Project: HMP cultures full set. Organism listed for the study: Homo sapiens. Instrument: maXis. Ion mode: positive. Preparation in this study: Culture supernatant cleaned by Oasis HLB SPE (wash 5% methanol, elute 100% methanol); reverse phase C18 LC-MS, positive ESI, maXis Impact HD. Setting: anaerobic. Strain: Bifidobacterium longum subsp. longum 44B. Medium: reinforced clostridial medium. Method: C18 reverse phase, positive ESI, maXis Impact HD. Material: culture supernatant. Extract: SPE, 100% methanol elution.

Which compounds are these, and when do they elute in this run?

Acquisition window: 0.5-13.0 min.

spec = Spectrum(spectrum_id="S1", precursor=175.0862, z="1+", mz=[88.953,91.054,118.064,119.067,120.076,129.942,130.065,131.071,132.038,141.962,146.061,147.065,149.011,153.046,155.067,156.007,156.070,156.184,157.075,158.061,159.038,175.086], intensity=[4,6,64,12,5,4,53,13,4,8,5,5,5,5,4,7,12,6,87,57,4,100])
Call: Likely formula C10H10N2O ([M+H]+, ion C10H11N2O+). Estimated probability 0.96. RT = 0.76 min.
Structure candidates for C10H10N2O [M+H]+, most likely first: 2-amino-1-(1H-indol-3-yl)ethanone, NCC(=O)c1c[nH]c2ccccc12, p=0.33; other, p=0.67
Fragment ions: 91.054 C7H7+ loss of C3H4N2O; 118.064 C8H8N+ loss of C2H3NO; 130.065 C9H8N+ loss of CH3NO; 157.075 C10H9N2+ loss of H2O; 158.061 C10H8NO+ loss of NH3; 175.086 C10H11N2O+ precursor

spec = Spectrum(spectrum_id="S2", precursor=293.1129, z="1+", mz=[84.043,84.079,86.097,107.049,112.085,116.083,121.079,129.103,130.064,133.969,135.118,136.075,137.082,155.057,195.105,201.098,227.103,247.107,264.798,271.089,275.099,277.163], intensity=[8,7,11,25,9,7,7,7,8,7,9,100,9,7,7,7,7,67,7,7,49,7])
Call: Likely formula C14H16N2O5 ([M+H]+, ion C14H17N2O5+). Class: Carboxylic acids and derivatives. Estimated probability 0.92. RT = 0.58 min.
Structure candidates for C14H16N2O5 [M+H]+, most likely first: O=C(O)CCC1NC(=O)C(Cc2ccc(O)cc2)NC1=O (in silico), p=0.19; other, p=0.81
Fragment ions: 84.043 C4H6NO+; 84.079 C5H10N+; 86.097 C5H12N+; 107.049 C7H7O+; 130.064 C9H8N+; 136.075 C8H10NO+; 227.103 C10H15N2O4+ loss of C4H2O; 247.107 C13H15N2O3+ loss of CH2O2; 275.099 C14H15N2O4+ loss of H2O

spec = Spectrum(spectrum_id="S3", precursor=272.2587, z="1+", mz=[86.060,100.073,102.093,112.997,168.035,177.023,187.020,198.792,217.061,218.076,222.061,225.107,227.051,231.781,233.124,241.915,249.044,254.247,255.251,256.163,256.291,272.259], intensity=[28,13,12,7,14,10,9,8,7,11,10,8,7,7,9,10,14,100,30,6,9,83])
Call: Ion formula C16H34NO2+; adduct and structure open. Estimated probability 0.99. RT = 3.47 min.
Fragment ions: 86.060 C4H8NO+; 254.247 C16H32NO+ loss of H2O; 272.259 C16H34NO2+ precursor

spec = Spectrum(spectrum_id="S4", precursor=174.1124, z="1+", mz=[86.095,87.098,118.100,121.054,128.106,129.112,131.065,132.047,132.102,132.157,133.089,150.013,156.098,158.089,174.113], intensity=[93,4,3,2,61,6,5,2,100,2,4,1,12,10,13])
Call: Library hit: N-acetyl-l-leucine; C8H15NO3; [M+H]+; CC(=O)NC(CC(C)C)C(=O)O. No standard was run, so an isomer is possible. (Organic acids and derivatives / Carboxylic acids and derivatives). RT = 2.33 min.
Fragment ions: 86.095 C5H12N+ loss of C3H4O3; 128.106 C7H14NO+ loss of CH2O2; 132.102 C6H14NO2+ loss of C2H2O; 174.113 C8H16NO3+ precursor

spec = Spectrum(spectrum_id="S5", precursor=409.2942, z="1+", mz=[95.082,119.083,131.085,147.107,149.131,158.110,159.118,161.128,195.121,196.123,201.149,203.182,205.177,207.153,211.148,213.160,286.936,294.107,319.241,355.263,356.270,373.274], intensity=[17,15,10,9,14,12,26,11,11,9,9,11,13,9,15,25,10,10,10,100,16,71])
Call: Ion formula C24H41O5+; adduct and structure open. Class: Steroids and steroid derivatives. Estimated probability 0.99. RT = 3.42 min.
Fragment ions: 131.085 C10H11+; 149.131 C11H17+; 195.121 C8H19O5+; 205.177 C11H25O3+; 211.148 C16H19+; 319.241 C24H31+ loss of H10O5; 355.263 C24H35O2+ loss of 3 H2O; 373.274 C24H37O3+ loss of 2 H2O

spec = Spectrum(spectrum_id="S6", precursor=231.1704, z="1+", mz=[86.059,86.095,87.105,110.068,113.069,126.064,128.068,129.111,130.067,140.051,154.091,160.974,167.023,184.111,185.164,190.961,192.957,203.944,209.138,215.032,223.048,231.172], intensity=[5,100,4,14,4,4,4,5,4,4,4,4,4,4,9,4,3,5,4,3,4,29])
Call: Likely formula C11H22N2O3 ([M+H]+, ion C11H23N2O3+). Class: Carboxylic acids and derivatives. Estimated probability 0.97. RT = 0.65 min.
Structure candidates for C11H22N2O3 [M+H]+, most likely first: Leucylvaline, CC(C)CC(N)C(=O)NC(C(=O)O)C(C)C, p=0.16; H-Ile-Val-OH, CCC(C)C(N)C(=O)NC(C(=O)O)C(C)C, p=0.10; other, p=0.74
Fragment ions: 86.059 C4H8NO+; 86.095 C5H12N+; 113.069 C5H9N2O+; 185.164 C10H21N2O+ loss of CH2O2

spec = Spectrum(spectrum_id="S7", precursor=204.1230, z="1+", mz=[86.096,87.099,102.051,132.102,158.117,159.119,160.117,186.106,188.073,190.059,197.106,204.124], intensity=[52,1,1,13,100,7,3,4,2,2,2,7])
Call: Ion formula C9H18NO4+; adduct and structure open. Class: Carboxylic acids and derivatives. Estimated probability 0.92. RT = 2.46 min.
Fragment ions: 86.096 C5H12N+; 132.102 C6H14NO2+ loss of C3H4O2; 158.117 C8H16NO2+ loss of CH2O2; 204.124 C9H18NO4+ precursor

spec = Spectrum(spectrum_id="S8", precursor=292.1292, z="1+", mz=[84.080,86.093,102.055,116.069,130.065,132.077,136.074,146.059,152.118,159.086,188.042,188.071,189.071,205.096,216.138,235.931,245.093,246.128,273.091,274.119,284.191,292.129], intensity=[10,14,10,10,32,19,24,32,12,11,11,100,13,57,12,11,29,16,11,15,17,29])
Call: Likely formula C14H17N3O4 ([M+H]+, ion C14H18N3O4+). Class: Carboxylic acids and derivatives. Estimated probability 0.91. RT = 1.27 min.
Structure candidates, most likely first: NC(CO)C(=O)NC(Cc1c[nH]c2ccccc12)C(=O)O as [M+H]+, p=0.38; 2-(ethenoxycarbonylamino)-3-(1H-indol-3-yl)propanoic acid, C=COC(=O)NC(Cc1c[nH]c2ccccc12)C(=O)O as [M+NH4]+, p=0.04; CC(NNC(Cc1c[nH]c2ccccc12)C(=O)O)C(=O)O as [M+H]+, p=0.03; other, p=0.55
Fragment ions: 84.080 C5H10N+; 102.055 C4H8NO2+; 116.069 C5H10NO2+; 130.065 C9H8N+; 132.077 C4H10N3O2+; 136.074 C8H10NO+; 146.059 C9H8NO+; 152.118 C8H14N3+; 188.071 C11H10NO2+; 205.096 C11H13N2O2+ loss of C3H5NO2; 245.093 C13H13N2O3+ loss of CH5NO; 274.119 C14H16N3O3+ loss of H2O; 292.129 C14H18N3O4+ precursor

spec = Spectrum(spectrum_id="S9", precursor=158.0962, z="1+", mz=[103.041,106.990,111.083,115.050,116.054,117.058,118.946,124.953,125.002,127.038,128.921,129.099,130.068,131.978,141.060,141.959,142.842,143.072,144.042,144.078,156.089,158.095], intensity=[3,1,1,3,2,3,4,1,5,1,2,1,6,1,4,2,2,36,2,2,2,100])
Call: Ion formula C11H12N+; adduct and structure open. Possibly formed in the source. Estimated probability 0.95. RT = 1.68 min.
Fragment ions: 143.072 C10H9N+•; 158.095 C11H12N+ precursor

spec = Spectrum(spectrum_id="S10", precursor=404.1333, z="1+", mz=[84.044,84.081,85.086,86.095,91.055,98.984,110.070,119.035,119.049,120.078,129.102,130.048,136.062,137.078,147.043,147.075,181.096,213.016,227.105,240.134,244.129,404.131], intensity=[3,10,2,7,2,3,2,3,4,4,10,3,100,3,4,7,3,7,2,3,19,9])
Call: Likely formula C14H22N5O7P ([M+H]+, ion C14H23N5O7P+). Class: Purine nucleotides. Estimated probability 0.95. RT = 2.24 min.
Fragment ions: 84.081 C5H10N+; 86.095 C5H12N+; 129.102 C6H13N2O+; 404.131 C14H23N5O7P+ precursor

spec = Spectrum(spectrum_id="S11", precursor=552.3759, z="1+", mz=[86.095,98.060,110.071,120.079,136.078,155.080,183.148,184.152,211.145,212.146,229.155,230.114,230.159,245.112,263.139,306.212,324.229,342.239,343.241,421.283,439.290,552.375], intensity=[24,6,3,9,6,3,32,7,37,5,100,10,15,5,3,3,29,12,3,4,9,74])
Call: Likely formula C28H49N5O6 ([M+H]+, ion C28H50N5O6+). Estimated probability 0.95. RT = 2.80 min.
Structure candidates for C28H49N5O6 [M+H]+, most likely first: CC(C)CC(N)C(=O)N1CCCC1C(=O)NC(CC(C)C)C(=O)N1CCCC1C(=O)NC(CC(C)C)C(=O)O, p=0.33; CCC(C)C(N)C(=O)N1CCCC1C(=O)NC(C(=O)N1CCCC1C(=O)NC(C(=O)O)C(C)CC)C(C)CC (in silico), p=0.10; other, p=0.57
Fragment ions: 98.060 C5H8NO+; 120.079 C8H10N+; 183.148 C10H19N2O+; 211.145 C11H19N2O2+; 229.155 C11H21N2O3+; 230.114 C9H16N3O4+; 245.112 C10H17N2O5+; 439.290 C22H39N4O5+; 552.375 C28H50N5O6+ precursor
